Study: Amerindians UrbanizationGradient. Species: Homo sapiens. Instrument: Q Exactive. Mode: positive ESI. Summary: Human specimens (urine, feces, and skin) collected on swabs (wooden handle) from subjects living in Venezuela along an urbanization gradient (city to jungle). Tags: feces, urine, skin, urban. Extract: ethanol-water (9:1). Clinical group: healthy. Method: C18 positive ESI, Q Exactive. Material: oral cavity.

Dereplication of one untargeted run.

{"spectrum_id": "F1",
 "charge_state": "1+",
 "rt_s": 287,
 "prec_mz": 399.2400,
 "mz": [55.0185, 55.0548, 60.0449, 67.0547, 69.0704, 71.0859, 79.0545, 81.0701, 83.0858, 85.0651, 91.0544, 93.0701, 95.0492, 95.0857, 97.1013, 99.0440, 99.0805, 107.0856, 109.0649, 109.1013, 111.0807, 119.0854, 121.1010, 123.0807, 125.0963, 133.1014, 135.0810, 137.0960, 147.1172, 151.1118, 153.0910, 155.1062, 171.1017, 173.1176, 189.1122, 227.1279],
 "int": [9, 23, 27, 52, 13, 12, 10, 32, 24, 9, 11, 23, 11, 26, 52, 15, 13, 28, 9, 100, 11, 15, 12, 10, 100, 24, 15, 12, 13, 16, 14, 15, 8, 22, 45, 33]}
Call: Fragments: 125.0963 C8H13O+, 109.1013 C8H13+. Ion formula C21H35O7+; adduct and structure open. Possibly formed in the source. Confidence 0.96.

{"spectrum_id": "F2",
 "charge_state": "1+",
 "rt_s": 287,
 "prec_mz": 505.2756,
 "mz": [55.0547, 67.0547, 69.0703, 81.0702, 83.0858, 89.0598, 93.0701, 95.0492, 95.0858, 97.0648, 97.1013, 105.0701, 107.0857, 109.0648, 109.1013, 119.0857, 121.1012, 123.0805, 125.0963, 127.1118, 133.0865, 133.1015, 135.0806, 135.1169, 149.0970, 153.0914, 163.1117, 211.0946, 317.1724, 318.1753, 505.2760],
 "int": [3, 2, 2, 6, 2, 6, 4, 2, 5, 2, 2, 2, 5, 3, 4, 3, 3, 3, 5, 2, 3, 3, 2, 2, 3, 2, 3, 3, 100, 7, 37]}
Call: Fragments: 317.1724 C17H26NaO4+, 125.0963 C8H13O+, 107.0857 C8H11+, 95.0858 C7H11+, 89.0598 C4H9O2+, 81.0702 C6H9+. Likely formula C26H42O8 ([M+Na]+, ion C26H42NaO8+). Confidence 0.94.

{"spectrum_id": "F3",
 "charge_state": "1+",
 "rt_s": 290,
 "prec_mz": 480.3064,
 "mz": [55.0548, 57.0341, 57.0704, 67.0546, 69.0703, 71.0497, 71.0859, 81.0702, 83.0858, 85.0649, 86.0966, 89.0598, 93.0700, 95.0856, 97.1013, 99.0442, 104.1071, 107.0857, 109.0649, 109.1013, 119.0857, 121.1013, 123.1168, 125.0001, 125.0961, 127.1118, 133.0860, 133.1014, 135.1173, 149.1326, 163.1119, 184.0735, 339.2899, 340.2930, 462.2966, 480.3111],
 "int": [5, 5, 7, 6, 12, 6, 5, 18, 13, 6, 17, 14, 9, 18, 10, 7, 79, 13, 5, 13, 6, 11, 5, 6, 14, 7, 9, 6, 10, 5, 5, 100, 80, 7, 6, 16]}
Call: Fragment formulas: 339.2899 C21H39O3+, 184.0735 C5H15NO4P+, 104.1071 C5H14NO+, 95.0856 C7H11+, 86.0966 C5H12N+, 81.0702 C6H9+. Ion formula C23H47NO7P+; adduct and structure open. Class: Glycerophospholipids. Confidence 1.00.

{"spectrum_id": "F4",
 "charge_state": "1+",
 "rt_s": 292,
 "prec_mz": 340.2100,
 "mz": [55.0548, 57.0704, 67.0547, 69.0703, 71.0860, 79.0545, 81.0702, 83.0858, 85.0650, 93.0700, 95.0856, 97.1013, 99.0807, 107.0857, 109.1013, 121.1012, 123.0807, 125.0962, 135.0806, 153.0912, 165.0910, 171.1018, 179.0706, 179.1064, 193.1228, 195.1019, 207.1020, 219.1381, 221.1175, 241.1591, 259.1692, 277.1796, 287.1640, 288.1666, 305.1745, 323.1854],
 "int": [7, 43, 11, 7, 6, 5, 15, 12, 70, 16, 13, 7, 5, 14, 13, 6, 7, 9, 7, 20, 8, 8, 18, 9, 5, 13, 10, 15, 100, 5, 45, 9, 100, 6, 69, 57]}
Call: Likely formula C18H26O5 ([M+NH4]+, ion C18H30NO5+). Confidence 0.98.

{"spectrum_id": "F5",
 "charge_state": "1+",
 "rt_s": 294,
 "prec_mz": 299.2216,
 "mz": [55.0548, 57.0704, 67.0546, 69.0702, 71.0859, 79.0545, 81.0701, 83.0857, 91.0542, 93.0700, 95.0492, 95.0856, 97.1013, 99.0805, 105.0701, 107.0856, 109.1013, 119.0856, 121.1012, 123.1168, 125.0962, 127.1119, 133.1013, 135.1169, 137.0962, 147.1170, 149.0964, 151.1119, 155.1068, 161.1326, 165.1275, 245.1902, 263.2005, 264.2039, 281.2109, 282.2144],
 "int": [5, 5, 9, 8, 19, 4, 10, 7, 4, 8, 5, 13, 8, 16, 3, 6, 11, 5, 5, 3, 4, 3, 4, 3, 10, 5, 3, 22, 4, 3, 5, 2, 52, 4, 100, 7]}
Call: Fragment formulas: 281.2109 C17H29O3+, 263.2005 C17H27O2+, 151.1119 C10H15O+. Likely formula C17H30O4 ([M+H]+, ion C17H31O4+). Confidence 0.86.
